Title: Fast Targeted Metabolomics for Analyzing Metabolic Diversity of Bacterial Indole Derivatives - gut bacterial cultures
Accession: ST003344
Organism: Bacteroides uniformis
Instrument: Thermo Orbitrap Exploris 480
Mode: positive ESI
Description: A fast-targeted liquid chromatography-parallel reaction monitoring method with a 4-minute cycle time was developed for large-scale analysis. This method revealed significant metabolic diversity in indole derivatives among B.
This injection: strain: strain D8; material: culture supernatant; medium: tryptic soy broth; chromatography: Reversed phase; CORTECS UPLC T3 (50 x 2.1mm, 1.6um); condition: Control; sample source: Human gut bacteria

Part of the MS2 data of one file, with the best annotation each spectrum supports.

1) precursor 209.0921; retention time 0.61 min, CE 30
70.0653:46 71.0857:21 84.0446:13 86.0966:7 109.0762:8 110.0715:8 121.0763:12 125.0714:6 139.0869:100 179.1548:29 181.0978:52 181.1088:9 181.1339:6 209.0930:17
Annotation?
Composition C10H13N2O3+; not identified further. Estimated probability 0.99.
Chance of each structure for C10H14N2O4 [M+H-H2O]+: Cyclo(Pro-Glu), O=C(O)CCC1NC(=O)C2CCCN2C1=O: 0.21; PyroGlu-Pro, O=C1CCC(C(=O)N2CCCC2C(=O)O)N1: 0.04; not listed: 0.75
Peak assignments: 70.0653 = C4H8N+; 84.0446 = C4H6NO+; 109.0762 = C6H9N2+; 121.0763 = C7H9N2+; 125.0714 = C6H9N2O+; 139.0869 = C7H11N2O+; 181.0978 = C9H13N2O2+; 209.0930 = C10H13N2O3+ precursor

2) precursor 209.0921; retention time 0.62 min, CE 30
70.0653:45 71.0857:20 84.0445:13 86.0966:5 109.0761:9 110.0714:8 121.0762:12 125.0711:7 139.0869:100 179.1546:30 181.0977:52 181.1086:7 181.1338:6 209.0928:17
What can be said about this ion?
Composition C10H13N2O3+; not identified further. Estimated probability 0.99.
Chance of each structure for C10H14N2O4 [M+H-H2O]+: Cyclo(Pro-Glu), O=C(O)CCC1NC(=O)C2CCCN2C1=O: 0.21; PyroGlu-Pro, O=C1CCC(C(=O)N2CCCC2C(=O)O)N1: 0.04; not listed: 0.75
Peak assignments: 70.0653 = C4H8N+; 84.0445 = C4H6NO+; 109.0761 = C6H9N2+; 121.0762 = C7H9N2+; 125.0711 = C6H9N2O+; 139.0869 = C7H11N2O+; 181.0977 = C9H13N2O2+; 209.0928 = C10H13N2O3+ precursor

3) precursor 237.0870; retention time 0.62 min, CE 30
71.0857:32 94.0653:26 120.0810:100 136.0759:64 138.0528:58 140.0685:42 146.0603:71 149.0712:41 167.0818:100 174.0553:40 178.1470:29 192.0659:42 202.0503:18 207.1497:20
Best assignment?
Ion C11H13N2O4+, likely [M+H]+ of C11H12N2O4; structure open. Estimated probability 0.79.
Chance of each structure for C11H12N2O4 [M+H]+: Formylkynurenine, NC(CC(=O)c1ccccc1NC=O)C(=O)O: 0.22; 4-(2-aminophenyl)-2-formamido-4-oxobutanoic acid, Nc1ccccc1C(=O)CC(NC=O)C(=O)O: 0.04; not listed: 0.74
Peak assignments: 94.0653 = C6H8N+; 120.0810 = C8H10N+; 136.0759 = C8H10NO+; 146.0603 = C9H8NO+; 149.0712 = C8H9N2O+; 167.0818 = C8H11N2O2+; 174.0553 = C10H8NO2+; 192.0659 = C10H10NO3+; 202.0503 = C11H8NO3+

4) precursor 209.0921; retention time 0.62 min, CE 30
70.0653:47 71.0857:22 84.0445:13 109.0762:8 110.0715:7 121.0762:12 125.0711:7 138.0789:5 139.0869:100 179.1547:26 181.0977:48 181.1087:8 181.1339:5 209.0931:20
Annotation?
Composition C10H13N2O3+; not identified further. Estimated probability 0.99.
Chance of each structure for C10H14N2O4 [M+H-H2O]+: Cyclo(Pro-Glu), O=C(O)CCC1NC(=O)C2CCCN2C1=O: 0.21; PyroGlu-Pro, O=C1CCC(C(=O)N2CCCC2C(=O)O)N1: 0.04; not listed: 0.75
Peak assignments: 70.0653 = C4H8N+; 84.0445 = C4H6NO+; 109.0762 = C6H9N2+; 121.0762 = C7H9N2+; 125.0711 = C6H9N2O+; 139.0869 = C7H11N2O+; 181.0977 = C9H13N2O2+; 209.0931 = C10H13N2O3+ precursor

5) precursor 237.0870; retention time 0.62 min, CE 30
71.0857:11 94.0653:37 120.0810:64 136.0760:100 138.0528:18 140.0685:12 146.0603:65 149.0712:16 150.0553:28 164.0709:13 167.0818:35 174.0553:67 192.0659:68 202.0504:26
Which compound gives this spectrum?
C11H12N2O4, [M+H]+: Formylkynurenine or an isomer (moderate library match). NC(CC(=O)c1ccccc1NC=O)C(=O)O.
Peak assignments: 94.0653 = C6H8N+; 136.0760 = C8H10NO+; 146.0603 = C9H8NO+; 150.0553 = C8H8NO2+; 164.0709 = C9H10NO2+; 174.0553 = C10H8NO2+; 192.0659 = C10H10NO3+; 202.0504 = C11H8NO3+

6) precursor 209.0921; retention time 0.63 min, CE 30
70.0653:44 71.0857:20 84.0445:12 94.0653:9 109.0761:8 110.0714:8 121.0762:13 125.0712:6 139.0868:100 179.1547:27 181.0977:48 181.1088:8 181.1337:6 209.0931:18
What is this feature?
Composition C10H13N2O3+; not identified further. Estimated probability 0.99.
Chance of each structure for C10H14N2O4 [M+H-H2O]+: Cyclo(Pro-Glu), O=C(O)CCC1NC(=O)C2CCCN2C1=O: 0.21; PyroGlu-Pro, O=C1CCC(C(=O)N2CCCC2C(=O)O)N1: 0.04; not listed: 0.75
Peak assignments: 70.0653 = C4H8N+; 84.0445 = C4H6NO+; 94.0653 = C6H8N+; 109.0761 = C6H9N2+; 121.0762 = C7H9N2+; 125.0712 = C6H9N2O+; 139.0868 = C7H11N2O+; 181.0977 = C9H13N2O2+; 209.0931 = C10H13N2O3+ precursor

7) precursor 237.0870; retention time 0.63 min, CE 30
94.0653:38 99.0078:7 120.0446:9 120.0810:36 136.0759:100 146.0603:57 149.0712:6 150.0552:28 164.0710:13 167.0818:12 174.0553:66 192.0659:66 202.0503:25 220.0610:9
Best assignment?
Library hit: Formylkynurenine; C11H12N2O4; [M+H]+; NC(CC(=O)c1ccccc1NC=O)C(=O)O. Stereochemistry is not determined.
Peak assignments: 94.0653 = C6H8N+; 99.0078 = C4H3O3+; 120.0446 = C7H6NO+ from *c1ccccc1NC=O; 136.0759 = C8H10NO+; 146.0603 = C9H8NO+; 150.0552 = C8H8NO2+ from *C(=O)c1ccccc1NC=O; 164.0710 = C9H10NO2+ from *CC(=O)c1ccccc1NC=O; 174.0553 = C10H8NO2+; 192.0659 = C10H10NO3+; 202.0503 = C11H8NO3+; 220.0610 = C11H10NO4+

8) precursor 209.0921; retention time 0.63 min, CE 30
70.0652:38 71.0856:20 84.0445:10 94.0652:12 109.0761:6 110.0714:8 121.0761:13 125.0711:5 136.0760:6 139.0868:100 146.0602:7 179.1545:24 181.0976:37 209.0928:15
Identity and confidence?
Composition C10H13N2O3+; not identified further. Estimated probability 0.99.
Chance of each structure for C10H14N2O4 [M+H-H2O]+: Cyclo(Pro-Glu), O=C(O)CCC1NC(=O)C2CCCN2C1=O: 0.21; PyroGlu-Pro, O=C1CCC(C(=O)N2CCCC2C(=O)O)N1: 0.04; not listed: 0.75
Peak assignments: 70.0652 = C4H8N+; 84.0445 = C4H6NO+; 94.0652 = C6H8N+; 109.0761 = C6H9N2+; 121.0761 = C7H9N2+; 125.0711 = C6H9N2O+; 136.0760 = C8H10NO+; 139.0868 = C7H11N2O+; 146.0602 = C9H8NO+; 181.0976 = C9H13N2O2+; 209.0928 = C10H13N2O3+ precursor
